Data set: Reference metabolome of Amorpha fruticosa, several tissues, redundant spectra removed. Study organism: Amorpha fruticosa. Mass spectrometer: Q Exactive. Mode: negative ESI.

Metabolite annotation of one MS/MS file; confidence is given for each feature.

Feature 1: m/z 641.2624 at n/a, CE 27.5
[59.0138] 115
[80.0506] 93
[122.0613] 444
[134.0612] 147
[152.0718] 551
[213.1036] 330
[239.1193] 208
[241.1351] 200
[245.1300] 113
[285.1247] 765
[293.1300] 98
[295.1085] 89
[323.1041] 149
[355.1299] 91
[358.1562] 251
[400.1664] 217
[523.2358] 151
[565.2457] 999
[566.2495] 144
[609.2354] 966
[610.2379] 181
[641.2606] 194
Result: The ion is C35H37N4O8-.
Peaks:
59.0138 C2H3O2-
80.0506 C5H6N-
122.0613 C7H8NO-
134.0612 C8H8NO-
152.0718 C8H10NO2-
213.1036 C13H13N2O-
239.1193 C15H15N2O-
241.1351 C15H17N2O-
245.1300 C14H17N2O2-
285.1247 C16H17N2O3-
293.1300 C18H17N2O2-
295.1085 C17H15N2O3-
323.1041 C18H15N2O4-
355.1299 C19H19N2O5-
358.1562 C22H20N3O2-
400.1664 C24H22N3O3-
565.2457 C33H33N4O5- (loss of C2H4O3)
609.2354 C34H33N4O7- (loss of CH4O)
641.2606 precursor

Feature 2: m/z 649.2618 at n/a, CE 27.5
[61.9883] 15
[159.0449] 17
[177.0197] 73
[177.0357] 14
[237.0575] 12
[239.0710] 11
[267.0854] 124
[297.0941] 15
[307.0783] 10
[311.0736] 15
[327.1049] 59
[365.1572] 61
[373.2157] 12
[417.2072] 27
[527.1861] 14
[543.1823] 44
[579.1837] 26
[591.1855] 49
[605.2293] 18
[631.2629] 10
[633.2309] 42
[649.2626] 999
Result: No confident match or formula.

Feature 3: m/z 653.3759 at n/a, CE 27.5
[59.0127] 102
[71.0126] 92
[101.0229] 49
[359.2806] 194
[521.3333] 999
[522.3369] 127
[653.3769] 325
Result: Not annotated.

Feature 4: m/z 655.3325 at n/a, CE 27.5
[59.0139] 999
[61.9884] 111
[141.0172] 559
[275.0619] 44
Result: No confident match or formula.

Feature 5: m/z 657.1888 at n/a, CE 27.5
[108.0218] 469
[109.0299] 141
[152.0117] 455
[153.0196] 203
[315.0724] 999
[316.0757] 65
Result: Not annotated.

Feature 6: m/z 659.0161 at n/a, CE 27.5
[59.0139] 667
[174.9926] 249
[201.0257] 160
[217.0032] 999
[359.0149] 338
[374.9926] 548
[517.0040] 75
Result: No confident match or formula.

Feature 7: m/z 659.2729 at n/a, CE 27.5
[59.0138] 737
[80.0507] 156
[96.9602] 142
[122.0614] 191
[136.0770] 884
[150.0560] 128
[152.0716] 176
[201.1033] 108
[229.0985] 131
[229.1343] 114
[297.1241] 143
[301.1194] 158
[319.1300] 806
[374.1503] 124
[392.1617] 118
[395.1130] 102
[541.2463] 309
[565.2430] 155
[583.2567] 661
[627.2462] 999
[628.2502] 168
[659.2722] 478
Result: C35H39N4O9-; most likely C35H40N4O9 as [M-H]-. No structure assigned.
Chance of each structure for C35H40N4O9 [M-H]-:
7% CCc1c(Cc2[nH]c3c(c2C)C(=O)C(C(=O)OC)C3c2[nH]c(C=C3NC(=O)C(C(O)CO)=C3C)c(C)c2CCC(=O)O)[nH]c(C=O)c1C (in silico)
3% COC(=O)C1C(=O)c2c([nH]c(Cc3[nH]c(C=O)c(C)c3CCO)c2C)C1c1[nH]c(CC2NC(=O)C(C3CO3)=C2C)c(C)c1CCC(=O)O (in silico)
90% none of these
Peaks:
59.0138 C2H3O2-
80.0507 C5H6N-
122.0614 C7H8NO-
136.0770 C8H10NO-
150.0560 C8H8NO2-
152.0716 C8H10NO2-
201.1033 C12H13N2O-
229.0985 C13H13N2O2-
229.1343 C14H17N2O-
297.1241 C17H17N2O3-
301.1194 C16H17N2O4-
319.1300 C16H19N2O5-
392.1617 C22H22N3O4-
395.1130 C20H17N3O6-•
565.2430 C30H35N3O8-•
583.2567 C33H35N4O6- (loss of C2H4O3)
627.2462 C34H35N4O8- (loss of CH4O)
659.2722 precursor

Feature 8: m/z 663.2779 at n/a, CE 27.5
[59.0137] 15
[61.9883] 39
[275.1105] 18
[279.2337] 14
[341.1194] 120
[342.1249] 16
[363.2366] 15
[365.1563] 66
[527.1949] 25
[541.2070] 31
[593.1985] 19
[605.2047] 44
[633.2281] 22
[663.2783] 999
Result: No annotation.

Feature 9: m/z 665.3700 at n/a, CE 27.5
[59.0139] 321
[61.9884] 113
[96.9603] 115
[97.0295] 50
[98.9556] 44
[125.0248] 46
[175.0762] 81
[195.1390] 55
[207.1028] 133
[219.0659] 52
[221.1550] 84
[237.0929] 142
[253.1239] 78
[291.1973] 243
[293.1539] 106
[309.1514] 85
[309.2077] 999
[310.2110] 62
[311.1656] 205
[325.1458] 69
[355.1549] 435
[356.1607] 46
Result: Not annotated.

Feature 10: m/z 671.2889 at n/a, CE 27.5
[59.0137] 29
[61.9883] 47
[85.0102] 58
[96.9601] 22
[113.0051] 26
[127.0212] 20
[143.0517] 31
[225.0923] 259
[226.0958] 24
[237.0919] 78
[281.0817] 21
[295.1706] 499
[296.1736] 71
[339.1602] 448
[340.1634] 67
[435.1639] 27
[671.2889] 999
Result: Unassigned.

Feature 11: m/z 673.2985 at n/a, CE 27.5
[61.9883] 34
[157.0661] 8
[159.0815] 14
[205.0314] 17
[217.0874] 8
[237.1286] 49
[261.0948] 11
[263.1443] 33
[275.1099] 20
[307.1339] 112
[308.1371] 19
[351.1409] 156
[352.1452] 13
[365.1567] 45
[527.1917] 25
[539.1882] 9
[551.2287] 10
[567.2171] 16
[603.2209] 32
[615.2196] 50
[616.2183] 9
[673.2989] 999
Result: Unknown.

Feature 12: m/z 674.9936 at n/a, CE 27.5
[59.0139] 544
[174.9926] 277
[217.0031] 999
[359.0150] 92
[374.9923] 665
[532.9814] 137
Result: Not annotated.

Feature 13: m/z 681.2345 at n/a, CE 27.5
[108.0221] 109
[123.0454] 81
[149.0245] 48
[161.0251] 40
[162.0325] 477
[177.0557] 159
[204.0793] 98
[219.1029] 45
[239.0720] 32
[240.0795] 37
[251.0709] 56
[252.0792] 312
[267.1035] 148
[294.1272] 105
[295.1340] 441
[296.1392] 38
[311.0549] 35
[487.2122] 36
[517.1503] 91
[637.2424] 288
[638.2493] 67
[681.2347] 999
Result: Unknown.

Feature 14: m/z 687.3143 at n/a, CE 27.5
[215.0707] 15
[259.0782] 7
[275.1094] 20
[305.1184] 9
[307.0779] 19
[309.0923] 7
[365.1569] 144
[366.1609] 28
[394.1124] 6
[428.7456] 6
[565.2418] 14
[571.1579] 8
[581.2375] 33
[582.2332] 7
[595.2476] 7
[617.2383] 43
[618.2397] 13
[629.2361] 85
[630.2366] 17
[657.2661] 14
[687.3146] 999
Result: Unassigned.

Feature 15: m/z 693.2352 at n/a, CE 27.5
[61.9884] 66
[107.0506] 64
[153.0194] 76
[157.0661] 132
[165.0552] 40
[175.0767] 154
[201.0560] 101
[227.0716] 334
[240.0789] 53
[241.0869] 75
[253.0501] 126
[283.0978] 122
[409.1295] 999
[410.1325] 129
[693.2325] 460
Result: Not annotated.

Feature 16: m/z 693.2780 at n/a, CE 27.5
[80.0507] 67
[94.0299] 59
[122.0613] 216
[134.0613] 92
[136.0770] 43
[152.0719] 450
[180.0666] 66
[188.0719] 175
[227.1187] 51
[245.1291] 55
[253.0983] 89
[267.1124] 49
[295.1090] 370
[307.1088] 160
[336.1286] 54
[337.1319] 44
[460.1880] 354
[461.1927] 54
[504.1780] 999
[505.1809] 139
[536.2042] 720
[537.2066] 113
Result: C35H41N4O11-; most likely C35H42N4O11 as [M-H]-. No structure assigned. Likely class: Tetrapyrroles and derivatives.
Chance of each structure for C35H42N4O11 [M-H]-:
11% COC(=O)C1C(=O)c2c([nH]c(Cc3[nH]c(C=O)c(C)c3CCO)c2C)C1c1[nH]c(C(O)C2NC(=O)C(C(O)CO)=C2C)c(C)c1CCC(=O)O (in silico)
89% none of these
Peaks:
80.0507 C5H6N-
94.0299 C5H4NO-
122.0613 C7H8NO-
134.0613 C8H8NO-
136.0770 C8H10NO-
152.0719 C8H10NO2-
180.0666 C9H10NO3-
188.0719 C11H10NO2-
227.1187 C14H15N2O-
245.1291 C14H17N2O2-
253.0983 C15H13N2O2-
295.1090 C17H15N2O3-
307.1088 C18H15N2O3-
337.1319 C18H17N4O3-
460.1880 C26H26N3O5-
504.1780 C27H26N3O7-
536.2042 C28H30N3O8-

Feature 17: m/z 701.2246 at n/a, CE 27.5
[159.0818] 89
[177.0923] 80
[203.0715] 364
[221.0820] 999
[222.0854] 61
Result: Not annotated.

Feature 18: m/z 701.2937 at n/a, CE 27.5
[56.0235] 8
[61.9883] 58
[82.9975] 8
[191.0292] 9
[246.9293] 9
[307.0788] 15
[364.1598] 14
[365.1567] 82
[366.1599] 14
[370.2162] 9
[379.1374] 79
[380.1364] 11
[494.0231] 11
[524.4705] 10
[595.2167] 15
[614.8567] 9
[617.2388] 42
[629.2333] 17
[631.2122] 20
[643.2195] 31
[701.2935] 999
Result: No annotation.

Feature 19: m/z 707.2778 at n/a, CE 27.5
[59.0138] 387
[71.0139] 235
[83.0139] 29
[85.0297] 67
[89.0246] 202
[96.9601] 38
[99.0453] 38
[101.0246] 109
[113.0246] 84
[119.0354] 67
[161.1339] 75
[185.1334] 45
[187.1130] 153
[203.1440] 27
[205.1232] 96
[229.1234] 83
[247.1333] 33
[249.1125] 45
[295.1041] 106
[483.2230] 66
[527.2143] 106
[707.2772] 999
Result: The ion is C31H47O18-.
Peaks:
59.0138 C2H3O2-
71.0139 C3H3O2-
83.0139 C4H3O2-
85.0297 C4H5O2-
89.0246 C3H5O3-
99.0453 C5H7O2-
101.0246 C4H5O3-
113.0246 C5H5O3-
119.0354 C4H7O4-
161.1339 C12H17-
185.1334 C14H17-
187.1130 C13H15O-
203.1440 C14H19O-
205.1232 C13H17O2-
229.1234 C15H17O2-
295.1041 C11H19O9-
483.2230 C24H35O10-
527.2143 C25H35O12-
707.2772 precursor

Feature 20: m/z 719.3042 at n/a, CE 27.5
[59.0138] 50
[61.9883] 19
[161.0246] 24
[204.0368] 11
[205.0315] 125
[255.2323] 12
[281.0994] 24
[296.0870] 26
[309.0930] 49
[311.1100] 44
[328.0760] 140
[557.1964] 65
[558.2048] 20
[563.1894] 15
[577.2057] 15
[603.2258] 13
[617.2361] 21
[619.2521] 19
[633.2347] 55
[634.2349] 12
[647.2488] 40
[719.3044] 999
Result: Unknown.

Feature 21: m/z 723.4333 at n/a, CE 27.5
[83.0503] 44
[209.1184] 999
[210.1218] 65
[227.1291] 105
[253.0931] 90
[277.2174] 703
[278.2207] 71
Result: No annotation.

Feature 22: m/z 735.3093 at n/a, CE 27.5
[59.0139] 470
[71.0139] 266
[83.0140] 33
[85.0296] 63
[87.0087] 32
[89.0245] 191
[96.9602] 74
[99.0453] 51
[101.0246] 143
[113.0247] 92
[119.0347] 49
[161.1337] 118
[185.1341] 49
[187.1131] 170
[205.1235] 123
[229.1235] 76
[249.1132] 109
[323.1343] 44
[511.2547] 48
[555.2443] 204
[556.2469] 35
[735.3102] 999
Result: Formula only (level 4): ion C33H51O18-; adduct uncertain.
Peaks:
59.0139 C2H3O2-
71.0139 C3H3O2-
83.0140 C4H3O2-
85.0296 C4H5O2-
87.0087 C3H3O3-
89.0245 C3H5O3-
99.0453 C5H7O2-
101.0246 C4H5O3-
113.0247 C5H5O3-
119.0347 C4H7O4-
161.1337 C12H17-
185.1341 C14H17-
187.1131 C13H15O-
205.1235 C13H17O2-
229.1235 C15H17O2-
249.1132 C14H17O4-
323.1343 C13H23O9-
511.2547 C26H39O10-
555.2443 C27H39O12-
735.3102 precursor

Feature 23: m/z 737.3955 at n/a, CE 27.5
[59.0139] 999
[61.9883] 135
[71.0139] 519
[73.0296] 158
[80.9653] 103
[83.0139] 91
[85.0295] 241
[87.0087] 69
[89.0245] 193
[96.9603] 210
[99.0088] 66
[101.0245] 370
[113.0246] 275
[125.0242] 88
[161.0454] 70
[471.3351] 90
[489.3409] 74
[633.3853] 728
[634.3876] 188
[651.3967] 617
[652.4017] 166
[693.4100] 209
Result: The ion is C35H61O16-.
Peaks:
59.0139 C2H3O2-
71.0139 C3H3O2-
73.0296 C3H5O2-
83.0139 C4H3O2-
85.0295 C4H5O2-
87.0087 C3H3O3-
89.0245 C3H5O3-
99.0088 C4H3O3-
101.0245 C4H5O3-
113.0246 C5H5O3-
125.0242 C6H5O3-
161.0454 C6H9O5-
633.3853 C32H57O12-
651.3967 C32H59O13- (loss of C3H2O3)

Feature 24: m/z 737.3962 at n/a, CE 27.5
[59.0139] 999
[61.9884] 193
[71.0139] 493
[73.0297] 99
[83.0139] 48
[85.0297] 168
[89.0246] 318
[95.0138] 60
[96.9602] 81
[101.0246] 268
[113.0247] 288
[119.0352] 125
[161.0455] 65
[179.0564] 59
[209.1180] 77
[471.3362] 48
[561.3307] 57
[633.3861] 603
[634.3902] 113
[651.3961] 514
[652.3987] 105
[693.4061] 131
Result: The ion is C35H61O16-.
Peaks:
59.0139 C2H3O2-
71.0139 C3H3O2-
73.0297 C3H5O2-
83.0139 C4H3O2-
85.0297 C4H5O2-
89.0246 C3H5O3-
95.0138 C5H3O2-
101.0246 C4H5O3-
113.0247 C5H5O3-
119.0352 C4H7O4-
161.0455 C6H9O5-
179.0564 C6H11O6-
209.1180 C12H17O3-
633.3861 C32H57O12-
651.3961 C32H59O13- (loss of C3H2O3)
693.4061 C34H61O14- (loss of CO2)

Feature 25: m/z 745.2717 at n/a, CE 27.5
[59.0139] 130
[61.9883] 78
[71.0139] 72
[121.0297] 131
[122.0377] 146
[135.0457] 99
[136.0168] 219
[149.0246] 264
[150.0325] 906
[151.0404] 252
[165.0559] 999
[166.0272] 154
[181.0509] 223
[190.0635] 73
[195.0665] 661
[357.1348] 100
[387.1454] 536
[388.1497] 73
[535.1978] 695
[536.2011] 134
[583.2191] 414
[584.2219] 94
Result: C37H45O16-; most likely C37H46O16 as [M-H]-. No structure assigned. Likely class: Lignan glycosides.
Peaks:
59.0139 C2H3O2-
71.0139 C3H3O2-
121.0297 C7H5O2-
122.0377 C7H6O2-•
135.0457 C8H7O2-
136.0168 C7H4O3-•
149.0246 C8H5O3-
150.0325 C8H6O3-•
151.0404 C8H7O3-
165.0559 C9H9O3-
166.0272 C8H6O4-•
181.0509 C9H9O4-
195.0665 C10H11O4-
357.1348 C20H21O6-
387.1454 C21H23O7-
535.1978 C30H31O9-
583.2191 C31H35O11-

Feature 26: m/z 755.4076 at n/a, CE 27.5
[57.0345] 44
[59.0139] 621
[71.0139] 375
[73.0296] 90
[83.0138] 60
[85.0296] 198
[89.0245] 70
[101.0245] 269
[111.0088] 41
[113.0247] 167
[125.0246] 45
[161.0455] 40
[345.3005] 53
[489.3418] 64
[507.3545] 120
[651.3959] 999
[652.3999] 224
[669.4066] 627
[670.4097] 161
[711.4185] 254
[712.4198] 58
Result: C35H63O17-; most likely C35H64O17 as [M-H]-. No structure assigned.
Peaks:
57.0345 C3H5O-
59.0139 C2H3O2-
71.0139 C3H3O2-
73.0296 C3H5O2-
83.0138 C4H3O2-
85.0296 C4H5O2-
89.0245 C3H5O3-
101.0245 C4H5O3-
111.0088 C5H3O3-
113.0247 C5H5O3-
125.0246 C6H5O3-
161.0455 C6H9O5-
507.3545 C26H51O9-
651.3959 C32H59O13-
669.4066 C32H61O14- (loss of C3H2O3)
711.4185 C34H63O15- (loss of CO2)
